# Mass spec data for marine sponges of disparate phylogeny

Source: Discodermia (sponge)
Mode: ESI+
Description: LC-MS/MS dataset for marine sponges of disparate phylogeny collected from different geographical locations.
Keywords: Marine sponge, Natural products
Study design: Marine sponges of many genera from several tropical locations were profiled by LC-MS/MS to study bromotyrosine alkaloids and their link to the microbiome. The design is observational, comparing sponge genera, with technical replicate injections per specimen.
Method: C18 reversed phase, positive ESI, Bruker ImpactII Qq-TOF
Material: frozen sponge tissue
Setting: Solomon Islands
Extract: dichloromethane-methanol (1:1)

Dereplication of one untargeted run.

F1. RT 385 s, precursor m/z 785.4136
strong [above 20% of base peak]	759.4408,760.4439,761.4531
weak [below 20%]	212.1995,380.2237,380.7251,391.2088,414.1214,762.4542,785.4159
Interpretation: Unknown.

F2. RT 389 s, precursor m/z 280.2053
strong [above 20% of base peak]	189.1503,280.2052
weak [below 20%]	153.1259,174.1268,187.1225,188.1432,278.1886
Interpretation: Ion C20H26N+, likely [M+H]+ of C20H25N; structure open.
Peak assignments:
- 174.1268 C12H16N+
- 188.1432 C13H18N+
- 189.1503 C13H19N+•
- 280.2052 C20H26N+ precursor

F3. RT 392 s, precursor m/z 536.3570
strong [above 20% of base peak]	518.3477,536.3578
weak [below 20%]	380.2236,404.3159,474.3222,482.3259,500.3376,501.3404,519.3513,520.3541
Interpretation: Best ion formula, uncertain: C30H50NO7+.
Peak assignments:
- 404.3159 C25H42NO3+
- 482.3259 C30H44NO4+
- 518.3477 C30H48NO6+
- 536.3578 C30H50NO7+ precursor

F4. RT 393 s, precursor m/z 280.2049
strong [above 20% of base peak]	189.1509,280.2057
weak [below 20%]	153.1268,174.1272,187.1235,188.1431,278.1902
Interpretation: Ion C20H26N+, likely [M+H]+ of C20H25N; structure open.
Peak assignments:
- 174.1272 C12H16N+
- 188.1431 C13H18N+
- 189.1509 C13H19N+•
- 280.2057 C20H26N+ precursor

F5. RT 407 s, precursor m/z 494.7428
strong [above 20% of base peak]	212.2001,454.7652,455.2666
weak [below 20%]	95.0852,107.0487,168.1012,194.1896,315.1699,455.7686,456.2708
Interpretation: No confident match or formula.

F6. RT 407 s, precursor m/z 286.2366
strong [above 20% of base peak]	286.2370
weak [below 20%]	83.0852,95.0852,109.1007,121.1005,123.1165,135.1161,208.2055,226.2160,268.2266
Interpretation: Ion C16H32NO3+, likely [M+H]+ of C16H31NO3; structure open.
Peak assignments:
- 83.0852 C6H11+
- 95.0852 C7H11+
- 109.1007 C8H13+
- 121.1005 C9H13+
- 123.1165 C9H15+
- 135.1161 C10H15+
- 208.2055 C14H26N+
- 226.2160 C14H28NO+
- 268.2266 C16H30NO2+
- 286.2370 C16H32NO3+ precursor

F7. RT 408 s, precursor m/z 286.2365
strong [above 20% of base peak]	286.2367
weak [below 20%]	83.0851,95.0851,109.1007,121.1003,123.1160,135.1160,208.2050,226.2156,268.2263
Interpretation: Ion C16H32NO3+, likely [M+H]+ of C16H31NO3; structure open.
Peak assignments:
- 83.0851 C6H11+
- 95.0851 C7H11+
- 109.1007 C8H13+
- 121.1003 C9H13+
- 123.1160 C9H15+
- 135.1160 C10H15+
- 208.2050 C14H26N+
- 226.2156 C14H28NO+
- 268.2263 C16H30NO2+
- 286.2367 C16H32NO3+ precursor

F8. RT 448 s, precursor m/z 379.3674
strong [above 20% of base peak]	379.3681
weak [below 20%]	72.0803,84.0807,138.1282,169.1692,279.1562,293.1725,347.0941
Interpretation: The ion is C24H47N2O+.
Peak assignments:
- 72.0803 C4H10N+
- 84.0807 C5H10N+
- 138.1282 C9H16N+
- 169.1692 C10H21N2+
- 379.3681 C24H47N2O+ precursor

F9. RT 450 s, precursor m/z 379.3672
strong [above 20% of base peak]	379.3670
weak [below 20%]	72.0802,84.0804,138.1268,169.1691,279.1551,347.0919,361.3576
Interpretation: Ion C24H47N2O+, likely [M+H]+ of C24H46N2O; structure open.
Peak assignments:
- 72.0802 C4H10N+
- 84.0804 C5H10N+
- 138.1268 C9H16N+
- 169.1691 C10H21N2+
- 361.3576 C24H45N2+
- 379.3670 C24H47N2O+ precursor

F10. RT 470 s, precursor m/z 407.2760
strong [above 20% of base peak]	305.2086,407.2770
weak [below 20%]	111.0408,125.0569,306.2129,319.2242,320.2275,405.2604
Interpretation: Ion C22H40NaO5+, likely [M+Na]+ of C22H40O5; structure open.
Peak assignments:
- 111.0408 C4H8NaO2+
- 125.0569 C5H10NaO2+
- 305.2086 C17H30NaO3+
- 319.2242 C18H32NaO3+
- 407.2770 C22H40NaO5+ precursor

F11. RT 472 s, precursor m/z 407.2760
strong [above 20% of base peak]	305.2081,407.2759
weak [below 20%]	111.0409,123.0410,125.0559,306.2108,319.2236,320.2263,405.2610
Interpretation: Ion C22H40NaO5+, likely [M+Na]+ of C22H40O5; structure open.
Peak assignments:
- 111.0409 C4H8NaO2+
- 123.0410 C5H8NaO2+
- 125.0559 C5H10NaO2+
- 305.2081 C17H30NaO3+
- 319.2236 C18H32NaO3+
- 407.2759 C22H40NaO5+ precursor

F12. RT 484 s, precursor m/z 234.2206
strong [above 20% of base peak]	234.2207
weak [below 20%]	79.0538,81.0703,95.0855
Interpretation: The ion is C16H28N+.
Peak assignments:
- 79.0538 C6H7+
- 81.0703 C6H9+
- 95.0855 C7H11+
- 234.2207 C16H28N+ precursor

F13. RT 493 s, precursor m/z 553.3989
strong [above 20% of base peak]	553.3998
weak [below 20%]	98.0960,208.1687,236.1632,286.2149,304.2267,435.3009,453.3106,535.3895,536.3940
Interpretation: Best ion formula, uncertain: C34H53N2O4+.
Peak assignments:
- 98.0960 C6H12N+
- 208.1687 C13H22NO+
- 236.1632 C14H22NO2+
- 286.2149 C19H28NO+
- 304.2267 C19H30NO2+
- 453.3106 C28H41N2O3+
- 535.3895 C34H51N2O3+
- 553.3998 C34H53N2O4+ precursor

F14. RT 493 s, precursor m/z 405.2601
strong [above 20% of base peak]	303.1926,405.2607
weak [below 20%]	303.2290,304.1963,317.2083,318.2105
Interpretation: Ion C22H38NaO5+, likely [M+Na]+ of C22H38O5; structure open.
Peak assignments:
- 303.1926 C17H28NaO3+
- 303.2290 C18H32NaO2+
- 317.2083 C18H30NaO3+
- 405.2607 C22H38NaO5+ precursor
Structure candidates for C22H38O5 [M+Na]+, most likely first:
- 0.13 CC(C)C(CC=C1C(=O)OC(CO)(COC(=O)C(C)(C)C)C1(C)C)C(C)C
- 0.12 CC(C)CC(CC=C1CC(CO)(COC(=O)C(C)(C)C)OC1=O)CC(C)C
- 0.05 [4-(4-pentanoyloxycyclohexyl)oxycyclohexyl] pentanoate, CCCCC(=O)OC1CCC(OC2CCC(OC(=O)CCCC)CC2)CC1
- 0.70 other

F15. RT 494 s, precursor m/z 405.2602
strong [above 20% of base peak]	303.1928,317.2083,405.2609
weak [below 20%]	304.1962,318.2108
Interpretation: Ion C22H38NaO5+, likely [M+Na]+ of C22H38O5; structure open.
Peak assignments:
- 303.1928 C17H28NaO3+
- 317.2083 C18H30NaO3+
- 405.2609 C22H38NaO5+ precursor
Structure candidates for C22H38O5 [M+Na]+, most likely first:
- 0.13 CC(C)C(CC=C1C(=O)OC(CO)(COC(=O)C(C)(C)C)C1(C)C)C(C)C
- 0.12 CC(C)CC(CC=C1CC(CO)(COC(=O)C(C)(C)C)OC1=O)CC(C)C
- 0.05 [4-(4-pentanoyloxycyclohexyl)oxycyclohexyl] pentanoate, CCCCC(=O)OC1CCC(OC2CCC(OC(=O)CCCC)CC2)CC1
- 0.70 other

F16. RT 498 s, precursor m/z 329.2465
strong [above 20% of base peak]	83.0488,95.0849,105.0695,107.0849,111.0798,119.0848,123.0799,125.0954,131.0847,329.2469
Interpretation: Ion C22H33O2+, likely [M+H]+ of C22H32O2; structure open.
Peak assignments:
- 83.0488 C5H7O+
- 95.0849 C7H11+
- 105.0695 C8H9+
- 107.0849 C8H11+
- 111.0798 C7H11O+
- 119.0848 C9H11+
- 123.0799 C8H11O+
- 125.0954 C8H13O+
- 131.0847 C10H11+
- 329.2469 C22H33O2+ precursor
Structure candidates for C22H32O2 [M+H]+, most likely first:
- 0.13 CC1(C)C(=O)CCC2(C)C1=CCC1(C)C3CCC(=O)C3(C)CCC21
- 0.87 other

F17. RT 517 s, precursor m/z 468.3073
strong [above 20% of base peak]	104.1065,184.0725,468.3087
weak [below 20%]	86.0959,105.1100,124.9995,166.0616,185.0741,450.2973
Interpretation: Fragments are those of a lysophosphatidylcholine. Mass fits LPC 14:0, C22H46NO7P, as [M+H]+. The spectrum gives chain length, not branching or attachment site.
Peak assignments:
- 86.0959 C5H12N+
- 104.1065 C5H14NO+
- 124.9995 C2H6O4P+
- 166.0616 C5H13NO3P+
- 184.0725 C5H15NO4P+
- 450.2973 C22H45NO6P+
- 468.3087 C22H47NO7P+ precursor

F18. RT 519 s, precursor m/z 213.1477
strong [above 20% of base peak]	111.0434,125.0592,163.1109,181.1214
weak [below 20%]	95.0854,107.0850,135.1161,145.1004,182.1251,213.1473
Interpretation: The ion is C12H21O3+.
Peak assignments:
- 95.0854 C7H11+
- 107.0850 C8H11+
- 111.0434 C6H7O2+
- 125.0592 C7H9O2+
- 135.1161 C10H15+
- 145.1004 C11H13+
- 163.1109 C11H15O+
- 181.1214 C11H17O2+

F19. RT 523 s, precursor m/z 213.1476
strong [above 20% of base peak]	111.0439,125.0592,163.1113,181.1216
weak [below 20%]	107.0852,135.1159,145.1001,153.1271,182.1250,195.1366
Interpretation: Ion C12H21O3+, likely [M+H]+ of C12H20O3; structure open.
Peak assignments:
- 107.0852 C8H11+
- 111.0439 C6H7O2+
- 125.0592 C7H9O2+
- 135.1159 C10H15+
- 145.1001 C11H13+
- 153.1271 C10H17O+
- 163.1113 C11H15O+
- 181.1216 C11H17O2+
- 195.1366 C12H19O2+
Structure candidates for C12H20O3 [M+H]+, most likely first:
- 0.06 3-hexylidene-4-methoxy-5-methyloxolan-2-one, CCCCCC=C1C(=O)OC(C)C1OC
- 0.04 3-hexan-2-yl-4-(methoxymethyl)-2H-furan-5-one, CCCCC(C)C1=C(COC)C(=O)OC1
- 0.04 5-methoxy-3,4-dimethyl-5-pentylfuran-2-one, CCCCCC1(OC)OC(=O)C(C)=C1C
- 0.86 other

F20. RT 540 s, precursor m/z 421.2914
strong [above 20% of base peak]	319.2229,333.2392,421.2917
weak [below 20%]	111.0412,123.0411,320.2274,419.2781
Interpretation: Ion C23H42NaO5+, likely [M+Na]+ of C23H42O5; structure open.
Peak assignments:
- 111.0412 C4H8NaO2+
- 123.0411 C5H8NaO2+
- 319.2229 C18H32NaO3+
- 333.2392 C19H34NaO3+
- 421.2917 C23H42NaO5+ precursor

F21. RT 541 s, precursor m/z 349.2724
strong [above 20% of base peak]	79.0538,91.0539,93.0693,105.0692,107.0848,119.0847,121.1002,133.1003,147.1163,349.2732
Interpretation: The ion is C22H37O3+.
Peak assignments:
- 79.0538 C6H7+
- 91.0539 C7H7+
- 93.0693 C7H9+
- 105.0692 C8H9+
- 107.0848 C8H11+
- 119.0847 C9H11+
- 121.1002 C9H13+
- 133.1003 C10H13+
- 147.1163 C11H15+
- 349.2732 C22H37O3+ precursor

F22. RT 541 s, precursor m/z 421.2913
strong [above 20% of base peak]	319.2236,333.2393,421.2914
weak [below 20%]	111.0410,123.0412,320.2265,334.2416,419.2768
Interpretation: Ion C23H42NaO5+, likely [M+Na]+ of C23H42O5; structure open.
Peak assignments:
- 111.0410 C4H8NaO2+
- 123.0412 C5H8NaO2+
- 319.2236 C18H32NaO3+
- 333.2393 C19H34NaO3+
- 421.2914 C23H42NaO5+ precursor

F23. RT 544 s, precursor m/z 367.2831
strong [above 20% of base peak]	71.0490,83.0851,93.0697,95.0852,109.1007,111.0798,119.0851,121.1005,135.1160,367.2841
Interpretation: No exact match. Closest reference: FA 20:2 ([M+H]+ 309.2788), shifted by +58.0055 (+C2H2O2). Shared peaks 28, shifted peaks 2. Formula C22H38O4, [M+H]+. The formula is firmer than the structure.
Peak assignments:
- 83.0851 C6H11+
- 93.0697 C7H9+
- 95.0852 C7H11+
- 109.1007 C8H13+
- 111.0798 C7H11O+
- 119.0851 C9H11+
- 121.1005 C9H13+
- 135.1160 C10H15+
- 367.2841 C22H39O4+ precursor

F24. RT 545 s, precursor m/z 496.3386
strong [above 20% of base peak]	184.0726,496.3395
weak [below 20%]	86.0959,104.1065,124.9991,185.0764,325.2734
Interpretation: Fragments are those of a lysophosphatidylcholine. Mass fits LPC 16:0, C24H50NO7P, as [M+H]+.
Peak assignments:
- 86.0959 C5H12N+
- 104.1065 C5H14NO+
- 124.9991 C2H6O4P+
- 184.0726 C5H15NO4P+
- 325.2734 C20H37O3+
- 496.3395 C24H51NO7P+ precursor

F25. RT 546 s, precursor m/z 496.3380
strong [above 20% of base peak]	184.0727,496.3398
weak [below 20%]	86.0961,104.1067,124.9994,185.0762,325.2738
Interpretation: [M+H]+ of LPC 16:0, C24H50NO7P (rule-based lipid annotation).
Peak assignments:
- 86.0961 C5H12N+
- 104.1067 C5H14NO+
- 124.9994 C2H6O4P+
- 184.0727 C5H15NO4P+
- 325.2738 C20H37O3+
- 496.3398 C24H51NO7P+ precursor

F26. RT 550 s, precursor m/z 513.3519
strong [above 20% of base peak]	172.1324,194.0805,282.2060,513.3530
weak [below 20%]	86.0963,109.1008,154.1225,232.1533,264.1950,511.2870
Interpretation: Ion C27H49N2O7+, likely [M+H]+ of C27H48N2O7; structure open.
Peak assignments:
- 86.0963 C5H12N+
- 109.1008 C8H13+
- 154.1225 C9H16NO+
- 172.1324 C9H18NO2+
- 194.0805 C10H12NO3+
- 232.1533 C11H22NO4+
- 264.1950 C16H26NO2+
- 282.2060 C16H28NO3+
- 513.3530 C27H49N2O7+ precursor

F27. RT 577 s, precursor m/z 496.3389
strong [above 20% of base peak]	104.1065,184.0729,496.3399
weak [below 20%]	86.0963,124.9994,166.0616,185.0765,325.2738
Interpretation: Fragments are those of a lysophosphatidylcholine. Mass fits LPC 16:0, C24H50NO7P, as [M+H]+. The spectrum gives chain length, not branching or attachment site.
Peak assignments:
- 86.0963 C5H12N+
- 104.1065 C5H14NO+
- 124.9994 C2H6O4P+
- 166.0616 C5H13NO3P+
- 184.0729 C5H15NO4P+
- 325.2738 C20H37O3+
- 496.3399 C24H51NO7P+ precursor

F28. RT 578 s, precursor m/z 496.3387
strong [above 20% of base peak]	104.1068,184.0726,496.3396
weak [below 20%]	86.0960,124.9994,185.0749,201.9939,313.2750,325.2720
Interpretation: LPC 16:0, C24H50NO7P, [M+H]+; lysophosphatidylcholine by its class-specific fragments.
Peak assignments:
- 86.0960 C5H12N+
- 104.1068 C5H14NO+
- 124.9994 C2H6O4P+
- 184.0726 C5H15NO4P+
- 325.2720 C20H37O3+
- 496.3396 C24H51NO7P+ precursor

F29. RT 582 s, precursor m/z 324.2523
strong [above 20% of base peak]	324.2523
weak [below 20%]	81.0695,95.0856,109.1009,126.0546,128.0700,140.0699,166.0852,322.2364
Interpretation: Ion C19H34NO3+, likely [M+H]+ of C19H33NO3; structure open.
Peak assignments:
- 81.0695 C6H9+
- 95.0856 C7H11+
- 109.1009 C8H13+
- 126.0546 C6H8NO2+
- 128.0700 C6H10NO2+
- 140.0699 C7H10NO2+
- 166.0852 C9H12NO2+
- 324.2523 C19H34NO3+ precursor
Structure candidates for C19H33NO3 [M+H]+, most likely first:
- 0.15 Melophlin O, CCC(C)CCCCCCCCC(O)=C1C(=O)C(C)N(C)C1=O
- 0.12 Melophlin N, CC(C)CCCCCCCCCC(O)=C1C(=O)C(C)N(C)C1=O
- 0.09 Melophlin C, CCCCCCCC(C)CCCC(O)=C1C(=O)C(C)N(C)C1=O
- 0.06 melophlin B, CCCCCCCCC(C)CCC(O)=C1C(=O)C(C)N(C)C1=O
- 0.58 other

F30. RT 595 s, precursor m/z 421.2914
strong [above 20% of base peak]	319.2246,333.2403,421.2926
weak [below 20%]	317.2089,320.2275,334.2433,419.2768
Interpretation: Ion C23H42NaO5+, likely [M+Na]+ of C23H42O5; structure open.
Peak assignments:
- 319.2246 C20H31O3+
- 333.2403 C21H33O3+
- 421.2926 C23H42NaO5+ precursor

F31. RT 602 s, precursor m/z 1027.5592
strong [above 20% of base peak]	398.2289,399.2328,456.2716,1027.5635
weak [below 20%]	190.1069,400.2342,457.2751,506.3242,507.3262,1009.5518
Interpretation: [M+H]+ of calyculinamide (C50H83N4O16P); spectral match. COCC(C(O)C(O)C(=O)NCCC(C)c1nc(C=CCC2OC3(CC(O)C2C)OC(C(CC(O)C(C)C(O)C(C)C=C(C)C(C)=CC=CC(C)=CC(N)=O)OC)C(OP(=O)(O)O)C3(C)C)co1)N(C)C.
Peak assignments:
- 190.1069 C8H16NO4+
- 398.2289 C17H37NO7P+
- 1027.5635 C50H84N4O16P+ precursor

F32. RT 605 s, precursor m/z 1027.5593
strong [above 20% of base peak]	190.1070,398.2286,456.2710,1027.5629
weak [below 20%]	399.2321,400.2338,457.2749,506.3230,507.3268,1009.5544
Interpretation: calyculinamide, C50H83N4O16P, [M+H]+, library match (level 2). SMILES CN(C)C(COC)C(O)C(O)C(=O)NCCC(C)c1nc(C=CCC2OC3(CC(O)C2C)OC(C(CC(O)C(C)C(O)C(C)C=C(C)C(C)=CC=CC(C)=CC(N)=O)OC)C(OP(=O)(O)O)C3(C)C)co1 A positional isomer or stereoisomer could give the same spectrum.
Peak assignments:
- 190.1070 C8H16NO4+
- 1027.5629 C50H84N4O16P+ precursor

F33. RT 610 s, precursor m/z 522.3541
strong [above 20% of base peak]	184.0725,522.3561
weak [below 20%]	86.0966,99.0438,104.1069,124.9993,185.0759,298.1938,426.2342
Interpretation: Lipid: LPC 18:1 (C26H52NO7P, [M+H]+).
Peak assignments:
- 86.0966 C5H12N+
- 99.0438 C5H7O2+
- 104.1069 C5H14NO+
- 124.9993 C2H6O4P+
- 184.0725 C5H15NO4P+
- 522.3561 C26H53NO7P+ precursor

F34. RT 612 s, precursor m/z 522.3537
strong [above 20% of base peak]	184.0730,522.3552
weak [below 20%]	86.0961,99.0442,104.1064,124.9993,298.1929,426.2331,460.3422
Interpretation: [M+H]+ of LPC 18:1, C26H52NO7P (rule-based lipid annotation).
Peak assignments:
- 86.0961 C5H12N+
- 99.0442 C5H7O2+
- 104.1064 C5H14NO+
- 124.9993 C2H6O4P+
- 184.0730 C5H15NO4P+
- 522.3552 C26H53NO7P+ precursor

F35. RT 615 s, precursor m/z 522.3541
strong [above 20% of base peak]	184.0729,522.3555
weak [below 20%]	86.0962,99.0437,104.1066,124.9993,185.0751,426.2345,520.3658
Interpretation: lysophosphatidylcholine; LPC 18:1; C26H52NO7P; [M+H]+.
Peak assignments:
- 86.0962 C5H12N+
- 99.0437 C5H7O2+
- 104.1066 C5H14NO+
- 124.9993 C2H6O4P+
- 184.0729 C5H15NO4P+
- 522.3555 C26H53NO7P+ precursor

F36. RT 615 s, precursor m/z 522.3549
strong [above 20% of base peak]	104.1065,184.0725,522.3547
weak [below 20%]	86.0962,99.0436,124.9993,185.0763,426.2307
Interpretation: Lipid: LPC 18:1 (C26H52NO7P, [M+H]+). The chain is known only by its carbons and double bonds.
Peak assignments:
- 86.0962 C5H12N+
- 99.0436 C5H7O2+
- 104.1065 C5H14NO+
- 124.9993 C2H6O4P+
- 184.0725 C5H15NO4P+
- 522.3547 C26H53NO7P+ precursor

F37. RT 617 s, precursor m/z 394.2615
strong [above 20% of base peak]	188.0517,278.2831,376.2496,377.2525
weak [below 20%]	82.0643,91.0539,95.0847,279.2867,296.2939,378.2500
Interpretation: Ion C19H40NO5S+, likely [M+H]+ of C19H39NO5S; structure open.
Peak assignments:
- 82.0643 C5H8N+
- 91.0539 C7H7+
- 95.0847 C7H11+
- 296.2939 C19H38NO+
- 376.2496 C19H38NO4S+

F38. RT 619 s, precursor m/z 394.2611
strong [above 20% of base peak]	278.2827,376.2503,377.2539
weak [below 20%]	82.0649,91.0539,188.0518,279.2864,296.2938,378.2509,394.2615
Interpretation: Ion C19H40NO5S+, likely [M+H]+ of C19H39NO5S; structure open. Class: Organic sulfuric acids and derivatives.
Peak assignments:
- 82.0649 C5H8N+
- 91.0539 C7H7+
- 296.2938 C19H38NO+
- 376.2503 C19H38NO4S+
- 394.2615 C19H40NO5S+ precursor
